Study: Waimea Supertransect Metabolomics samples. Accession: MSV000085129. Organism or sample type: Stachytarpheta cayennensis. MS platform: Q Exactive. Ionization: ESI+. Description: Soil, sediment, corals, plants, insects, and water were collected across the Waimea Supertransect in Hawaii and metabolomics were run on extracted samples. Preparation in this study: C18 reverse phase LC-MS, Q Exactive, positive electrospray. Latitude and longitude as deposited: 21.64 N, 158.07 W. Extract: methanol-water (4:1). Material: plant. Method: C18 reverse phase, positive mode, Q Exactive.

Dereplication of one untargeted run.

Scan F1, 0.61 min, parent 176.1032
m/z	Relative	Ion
159.0765	100	C6H11N2O3+ (NH3 lost)
113.0713	73	C5H9N2O+ (CH5NO2 lost)
115.0869	23	C5H11N2O+ (CH3NO2 lost)
114.0553	14	C5H8NO2+ (CH6N2O lost)
116.0709	12	C5H10NO2+ from *CCCC(N)C(=O)O
117.0549	5
85.0290	5
141.0659	3	C6H9N2O2+ (H2O + NH3 lost)
176.1034	2	precursor
97.0765	2	C5H9N2+ (CH5NO3 lost)
Annotation: Level 2: Citrulline | C6H13N3O3 | [M+H]+ | C(CCC(N)C(=O)O)NC(=N)O. Class: Carboxylic acids and derivatives.

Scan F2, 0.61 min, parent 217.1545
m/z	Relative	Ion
217.1545	100	precursor
158.0814	71	C7H12NO3+ (C3H9N lost)
116.0710	30	C5H10NO2+ (C5H11NO lost)
112.0761	19	C6H10NO+ (C4H11NO2 lost)
130.0501	5	C5H8NO3+ (C5H13N lost)
84.0815	5	C5H10N+ (C5H11NO3 lost)
140.0707	4	C7H10NO2+ (C3H11NO lost)
200.0592	4
158.0457	4
113.0238	3	C5H5O3+ (C5H16N2 lost)
Annotation: Composition C10H21N2O3+; not identified further. Likely class: Carboxylic acids and derivatives.

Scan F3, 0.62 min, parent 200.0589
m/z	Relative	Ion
138.0221	100	C3H8NO3S+ (C2H6O2 lost)
200.0590	94	precursor
182.0484	35	C5H12NO4S+ (H2O lost)
152.0378	27	C4H10NO3S+ (CH4O2 lost)
108.0119	14	C2H6NO2S+ (C3H8O3 lost)
164.0377	10	C5H10NO3S+ (2 H2O lost)
120.0117	10	C3H6NO2S+ (C2H8O3 lost)
126.0222	2
134.0272	2
128.9511	2
Annotation: C5H14NO5S+; most likely C5H13NO5S as [M+H]+. No structure assigned. Likely class: Organic sulfonic acids and derivatives.
Candidates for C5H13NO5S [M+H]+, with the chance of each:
  2-[[(2R)-1,1-dihydroxypropan-2-yl]amino]ethanesulfonic acid, CC(NCCS(=O)(=O)O)C(O)O: 0.12
  2-(2,3-dihydroxypropylamino)ethanesulfonic acid, O=S(=O)(O)CCNCC(O)CO: 0.03
  not listed: 0.85

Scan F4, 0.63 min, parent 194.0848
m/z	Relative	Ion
102.0555	100	C4H8NO2+ (C3H8OS lost)
130.0865	36	C6H12NO2+ (CH4OS lost)
135.0443	26
84.0815	13	C5H10N+ (C2H6O3S lost)
149.0269	11	C5H9O3S+ (C2H7N lost)
194.0865	10	precursor
107.0496	2
86.0971	2
Annotation: C7H16NO3S+; most likely C7H15NO3S as [M+H]+. No structure assigned. Likely class: Carboxylic acids and derivatives.
Candidates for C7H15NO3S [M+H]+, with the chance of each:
  CCNC(CCS(C)=O)C(=O)O (in silico): 0.19
  not listed: 0.81

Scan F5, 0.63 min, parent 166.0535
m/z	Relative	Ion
166.0537	100	precursor
108.0119	66	C2H6NO2S+ (C3H6O lost)
84.0815	31	C5H10N+ (H2O3S lost)
100.1127	9
148.0429	7	C5H10NO2S+ (H2O lost)
102.0555	3	C4H8NO2+ (CH4OS lost)
75.0272	2
149.0275	2
148.0760	2
120.0810	2
Annotation: Composition C5H12NO3S+; not identified further.

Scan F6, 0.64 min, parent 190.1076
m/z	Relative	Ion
190.1076	100	precursor
85.0291	41	C4H5O2+ (C4H11NO2 lost)
131.0705	31	C6H11O3+ (C2H5NO lost)
131.0341	21	C5H7O4+ (C3H9N lost)
113.0601	15	C6H9O2+ (C2H7NO2 lost)
85.0654	3	C5H9O+ (C3H7NO3 lost)
103.0395	2	C4H7O3+ (C4H9NO lost)
81.0341	2	C5H5O+ (C3H11NO3 lost)
144.1021	1
99.0446	1
Annotation: Composition C8H16NO4+; not identified further.

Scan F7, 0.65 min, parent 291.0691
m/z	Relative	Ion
291.0690	100	precursor
129.0161	60	C3H6NaO4+ (C6H10O5 lost)
185.0424	59	C6H10NaO5+ (C3H6O4 lost)
132.1022	14
160.0969	6
85.0290	5	C4H5O2+
159.0280	4	C4H8NaO5+ (C5H8O4 lost)
127.0392	2
174.1251	2
154.0841	2
Annotation: C9H16NaO9+; most likely C9H16O9 as [M+Na]+. No structure assigned.
Candidates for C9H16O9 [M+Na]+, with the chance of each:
  2-(beta-mannosyl)-glyceric acid, O=C(O)C(CO)OC1OC(CO)C(O)C(O)C1O: 0.16
  beta-mannosylglycerate, O=C(OC1OC(CO)C(O)C(O)C1O)C(O)CO: 0.04
  not listed: 0.80

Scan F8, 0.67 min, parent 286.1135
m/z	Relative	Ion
85.0291	100	C4H5O2+
163.0603	87	C6H11O5+ (C3H9NO4 lost)
145.0497	57	C6H9O4+ (C3H11NO5 lost)
127.0392	52	C6H7O3+ (C3H13NO6 lost)
91.0396	11	C3H7O3+ (C6H13NO6 lost)
97.0290	7	C5H5O2+ (C4H15NO7 lost)
180.0869	4	C6H14NO5+ (C3H6O4 lost)
99.0445	4
109.0289	4
87.0447	3
Annotation: C9H20NO9+; most likely C9H16O9 as [M+NH4]+. No structure assigned.

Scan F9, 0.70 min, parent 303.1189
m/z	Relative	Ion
303.1190	100	precursor
200.1158	34
288.0954	11	C11H16N2O7+•
244.1056	10	C10H16N2O5+•
144.1021	4	C7H14NO2+ (C5H5NO5 lost)
151.0868	3	C8H11N2O+ (C4H8O6 lost)
185.0923	2	C8H13N2O3+ (C4H6O4 lost)
267.0978	2	C12H15N2O5+ (2 H2O lost)
257.1136	2	C11H17N2O5+ (CH2O2 lost)
242.0901	1
Annotation: Composition C12H19N2O7+; not identified further. Likely class: Carboxylic acids and derivatives.

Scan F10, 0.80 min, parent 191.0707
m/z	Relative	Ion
159.0444	100	C10H7O2+ (CH4O lost)
191.0706	86	precursor
128.9511	60
131.0495	19	C9H7O+ (C2H4O2 lost)
146.9615	17
105.9353	15
149.9613	10
119.0860	7	C9H11+ (C2O3 lost)
113.9642	7
88.9692	5
Annotation: Composition C11H11O3+; not identified further.

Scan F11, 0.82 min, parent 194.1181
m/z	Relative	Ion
194.1179	100	precursor
135.0444	65	C8H7O2+ (C3H9N lost)
102.0556	17	C4H8NO2+ (C7H8 lost)
166.0535	8
107.0496	6	C7H7O+ (C4H9NO lost)
130.0866	5	C6H12NO2+ (C5H4 lost)
108.0120	4
84.0817	3	C5H10N+ (C6H6O2 lost)
170.9734	2
149.0269	2
Annotation: Composition C11H16NO2+; not identified further.
Candidates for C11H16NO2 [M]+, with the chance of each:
  (4-carboxyphenyl)methyl-trimethylazanium, C[N+](C)(C)Cc1ccc(C(=O)O)cc1: 0.30
  not listed: 0.70

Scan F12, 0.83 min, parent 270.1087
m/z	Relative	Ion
159.0767	100	C6H11N2O3+ (C5H5NO2 lost)
84.0451	94	C4H6NO+ (C7H10N2O4 lost)
113.0714	45	C5H9N2O+ (C6H7NO4 lost)
224.1039	41	C10H14N3O3+ (CH2O2 lost)
114.0554	37	C5H8NO2+ (C6H8N2O3 lost)
115.0872	27	C5H11N2O+ (C6H5NO4 lost)
270.1088	25	precursor
138.0223	11
206.0926	11	C10H12N3O2+ (CH2O2 + H2O lost)
169.9860	9
Annotation: Composition C11H16N3O5+; not identified further. Likely class: Carboxylic acids and derivatives.

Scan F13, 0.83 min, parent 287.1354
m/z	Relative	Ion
270.1087	100	C11H16N3O5+ (NH3 lost)
159.0767	75	C6H11N2O3+ (C5H8N2O2 lost)
224.1032	50	C10H14N3O3+ (CH5NO2 lost)
84.0451	35	C4H6NO+
115.0870	34	C5H11N2O+ (C6H8N2O4 lost)
114.0554	19	C5H8NO2+ (C6H11N3O3 lost)
113.0714	19	C5H9N2O+ (C6H10N2O4 lost)
252.0982	6	C11H14N3O4+ (H2O + NH3 lost)
244.1296	6	C10H18N3O4+ (HNCO lost)
206.0924	6	C10H12N3O2+ (CH7NO3 lost)
Annotation: C11H19N4O5+; most likely C11H18N4O5 as [M+H]+. No structure assigned. Likely class: Carboxylic acids and derivatives.
Candidates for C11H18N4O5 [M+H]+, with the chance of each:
  NC(=O)NCCCC(NC(=O)C1CCC(=O)N1)C(=O)O (in silico): 0.17
  not listed: 0.83

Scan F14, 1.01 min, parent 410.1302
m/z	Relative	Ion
155.0341	100	C7H7O4+
325.0559	78	C14H13O9+ (CH11NO3 lost)
143.0341	51	C6H7O4+
97.0290	35	C5H5O2+
169.0497	34	C8H9O4+
81.0341	11	C5H5O+
127.0397	4	C6H7O3+
171.0294	3
173.0450	3
309.9417	2
Annotation: Precursor ion composition C15H24NO12+; no structure assigned.

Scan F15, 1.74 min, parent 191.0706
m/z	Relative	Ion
159.0443	100	C10H7O2+ (CH4O lost)
191.0706	81	precursor
131.0494	19	C9H7O+ (C2H4O2 lost)
119.0859	7	C9H11+ (C2O3 lost)
103.0548	6	C8H7+ (C3H4O3 lost)
79.0550	4	C6H7+ (C5H4O3 lost)
95.0497	3	C6H7O+ (C5H4O2 lost)
149.9618	3
132.0572	3
149.0596	3	C9H9O2+ (C2H2O lost)
Annotation: Level 3: related to the [M+H-H2O]+ ion of Sinapyl alcohol, COc1cc(C=CCO)cc(OC)c1O, with -H2 (-2.0157 Da). Ion formula C11H11O3+. Treat the relationship as a lead only.

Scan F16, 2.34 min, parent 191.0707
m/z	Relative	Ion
159.0443	100	C10H7O2+ (CH4O lost)
191.0705	76	precursor
131.0494	19	C9H7O+ (C2H4O2 lost)
119.0858	7	C9H11+ (C2O3 lost)
103.0549	5	C8H7+ (C3H4O3 lost)
95.0498	4
79.0549	4
149.9609	3
132.0571	3
91.0548	3
Annotation: Composition C11H11O3+; not identified further.

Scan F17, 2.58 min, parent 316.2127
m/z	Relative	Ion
102.0919	100	C5H12NO+
316.2122	50	precursor
123.1172	23	C9H15+ (C7H15NO5 lost)
81.0706	6	C6H9+
128.1071	4	C7H14NO+ (C9H16O4 lost)
84.0813	4
115.0394	4
266.0737	2
184.1702	2
309.7283	1
Annotation: C16H30NO5+; most likely C16H29NO5 as [M+H]+. No structure assigned. Likely class: Fatty Acyls.
Candidates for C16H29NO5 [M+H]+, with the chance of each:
  COC(=O)CCC(=O)OCCN1C(C)(C)CC(O)CC1(C)C: 0.11
  CC1(C)CC(OC(=O)CCCC(=O)O)CC(C)(C)N1CCO (in silico): 0.03
  COC(=O)CCC(=O)OC1CC(C)(C)N(CCO)C(C)(C)C1 (in silico): 0.03
  not listed: 0.83

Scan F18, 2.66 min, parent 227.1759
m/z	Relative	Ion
100.1126	100	C6H14N+ (C6H9NO2 lost)
227.1756	42	precursor
209.1651	30	C12H21N2O+ (H2O lost)
90.9773	8
83.0864	4	C6H11+ (C6H12N2O2 lost)
208.9442	2
185.9277	2
139.0871	2
117.1393	2
203.9379	1
Annotation: Composition C12H23N2O2+; not identified further.

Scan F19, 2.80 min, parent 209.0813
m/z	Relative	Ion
177.0549	100	C10H9O3+ (CH4O lost)
149.0600	78	C9H9O2+ (C2H4O2 lost)
195.0655	58	C10H11O4+ (CH2 lost)
209.0812	29	precursor
135.0443	24	C8H7O2+ (C3H6O2 lost)
121.0652	23	C8H9O+ (C3H4O3 lost)
131.0495	22	C9H7O+ (C2H6O3 lost)
84.9603	14
159.0441	12	C10H7O2+ (CH6O2 lost)
191.0703	9	C11H11O3+ (H2O lost)
Annotation: Composition C11H13O4+; not identified further.

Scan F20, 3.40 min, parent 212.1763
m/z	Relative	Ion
170.1542	100	C10H20NO+ (CH2N2 lost)
212.1761	71	precursor
152.1436	38	C10H18N+ (CH4N2O lost)
88.9533	11
110.0966	3
109.1016	2
96.0813	2
147.9905	2
91.0549	2
129.9793	1
Annotation: C11H22N3O+; most likely C11H21N3O as [M+H]+. No structure assigned.

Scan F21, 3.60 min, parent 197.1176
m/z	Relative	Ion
179.1069	100	C11H15O2+ (H2O lost)
197.1174	88	precursor
135.1171	54	C10H15+ (CH2O3 lost)
133.1014	41	C10H13+ (CH2O2 + H2O lost)
107.0860	36	C8H11+ (C3H6O3 lost)
161.0964	29	C11H13O+ (2 H2O lost)
93.0705	11	C7H9+ (C4H8O3 lost)
105.0705	6	C8H9+ (C3H8O3 lost)
91.0548	5	C7H7+ (C4H10O3 lost)
151.1122	4	C10H15O+ (CH2O2 lost)
Annotation: Level 2: Loliolide | C11H16O3 | [M+H]+ | CC1(C)CC(O)CC2(C)OC(=O)C=C12. (Organoheterocyclic compounds / Benzofurans)

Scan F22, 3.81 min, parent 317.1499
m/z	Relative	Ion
194.0815	100	C10H12NO3+ (C7H9NO lost)
148.0759	86	C9H10NO+ (C8H11NO3 lost)
166.0865	81	C9H12NO2+ (C8H9NO2 lost)
136.0759	26	C8H10NO+ (C9H11NO3 lost)
271.1446	25	C16H19N2O2+ (CH2O2 lost)
299.1399	15	C17H19N2O3+ (H2O lost)
174.0915	14	C11H12NO+ (C6H9NO3 lost)
229.1346	9	C14H17N2O+ (C3H4O3 lost)
176.0712	8	C10H10NO2+ (C7H11NO2 lost)
134.0606	5	C8H8NO+ (C9H13NO3 lost)
Annotation: C17H21N2O4+; most likely C17H20N2O4 as [M+H]+. No structure assigned.
Candidates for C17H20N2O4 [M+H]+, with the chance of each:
  Cc1c(C=O)[nH]c(Cc2[nH]c(C=O)c(C)c2CCC(=O)O)c1C (in silico): 0.13
  Cc1c(C=O)[nH]c(Cc2[nH]c(C=O)c(CCC(=O)O)c2C)c1C (in silico): 0.03
  not listed: 0.84

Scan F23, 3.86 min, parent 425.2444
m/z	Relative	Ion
425.2448	100	precursor
283.1443	75	C17H19N2O2+ (C8H14O2 lost)
341.1862	30	C20H25N2O3+ (C5H8O lost)
203.0817	11	C11H11N2O2+
191.0814	8
311.1759	8	C19H23N2O2+ (C6H10O2 lost)
241.0976	7	C14H13N2O2+ (C11H20O2 lost)
220.9342	5
281.1283	4
229.0975	4	C13H13N2O2+ (C12H20O2 lost)
Annotation: C25H33N2O4+; most likely C25H32N2O4 as [M+H]+. No structure assigned.

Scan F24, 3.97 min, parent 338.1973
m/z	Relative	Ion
155.0856	100	C12H11+ (C6H17NO5 lost)
91.0549	71	C7H7+
169.1014	68	C13H13+ (C5H15NO5 lost)
129.0702	65	C10H9+
141.0698	61	C11H9+ (C7H19NO5 lost)
143.0858	60	C11H11+ (C7H17NO5 lost)
183.1169	58	C14H15+ (C4H13NO5 lost)
117.0704	52	C9H9+
197.1331	51	C15H17+ (C3H11NO5 lost)
105.0704	50	C8H9+
Annotation: C18H28NO5+; most likely C18H24O5 as [M+NH4]+. No structure assigned.

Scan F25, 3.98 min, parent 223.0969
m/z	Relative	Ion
191.0705	100	C11H11O3+ (CH4O lost)
115.0394	71	C5H7O3+ (C7H8O lost)
87.0448	16	C4H7O2+ (C8H8O2 lost)
223.0964	16	precursor
149.0600	10	C9H9O2+ (C3H6O2 lost)
135.0443	8	C8H7O2+ (C4H8O2 lost)
109.0653	5	C7H9O+ (C5H6O3 lost)
121.0652	5	C8H9O+ (C4H6O3 lost)
163.0753	2
Annotation: C12H15O4+; most likely C12H14O4 as [M+H]+. No structure assigned.

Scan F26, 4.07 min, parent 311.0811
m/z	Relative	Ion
311.0811	100	precursor
156.0770	68	C6H10N3O2+ from *Nc1cc(OC)nc(OC)n1
156.0116	60	C6H6NO2S+ from *S(=O)(=O)c1ccc(N)cc1
108.0449	32	C6H6NO+
245.1035	21	C12H13N4O2+ (H2O2S lost)
92.0501	18	C6H6N+ from *c1ccc(N)cc1
218.0233	12	C6H8N3O4S+ from *S(=O)(=O)Nc1cc(OC)nc(OC)n1
155.0691	4
173.0586	4
154.0613	3	C6H8N3O2+ from *Nc1cc(OC)nc(OC)n1
Annotation: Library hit: Sulfadimethoxine; C12H14N4O4S; [M+H]+; COc1cc(NS(=O)(=O)c2ccc(N)cc2)nc(OC)n1. Belongs to Benzenoids / Benzene and substituted derivatives.

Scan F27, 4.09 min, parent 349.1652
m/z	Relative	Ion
349.1642	100	precursor
115.0394	35	C5H7O3+
317.1386	28	C18H21O5+ (CH4O lost)
247.0605	14	C13H11O5+ (C6H14O lost)
219.0652	12
299.1283	9	C18H19O4+ (CH6O2 lost)
331.1540	8
87.0448	8	C4H7O2+
279.0874	6	C14H15O6+ (C5H10 lost)
231.0650	5
Annotation: Composition C19H25O6+; not identified further.

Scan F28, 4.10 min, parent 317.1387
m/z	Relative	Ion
317.1386	100	precursor
247.0605	42	C13H11O5+ (C5H10 lost)
83.0499	26	C5H7O+
299.1284	21	C18H19O4+ (H2O lost)
211.1125	12	C15H15O+ (C3H6O4 lost)
239.1067	12	C16H15O2+ (C2H6O3 lost)
257.1164	10
271.1341	10	C17H19O3+ (CH2O2 lost)
125.0236	8	C6H5O3+ (C12H16O2 lost)
219.0653	8	C12H11O4+ (C6H10O lost)
Annotation: Composition C18H21O5+; not identified further.

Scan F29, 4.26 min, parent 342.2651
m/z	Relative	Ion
85.0291	100	C4H5O2+
342.2643	45	precursor
283.1906	19	C16H27O4+ (C3H9N lost)
157.0500	7	C7H9O4+ (C12H27N lost)
181.1592	7	C12H21O+ (C7H15NO3 lost)
149.0599	7	C9H9O2+ (C10H27NO2 lost)
97.1017	4
81.0705	3
144.1019	3
199.1700	3
Annotation: CAR 12:1, C19H35NO4, [M+H]+; acylcarnitine by its class-specific fragments. Double-bond position and branching are not determined.

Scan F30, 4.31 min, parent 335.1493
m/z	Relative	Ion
335.1494	100	precursor
209.0450	35	C10H9O5+ (C8H14O lost)
151.0394	30	C8H7O3+ (C10H16O3 lost)
182.0581	24	C9H10O4+•
107.0497	24	C7H7O+
91.0549	23	C7H7+
125.0237	22	C6H5O3+
97.0289	21	C5H5O2+
105.0703	15	C8H9+
79.0550	14	C6H7+
Annotation: C18H23O6+; most likely C18H22O6 as [M+H]+. No structure assigned.
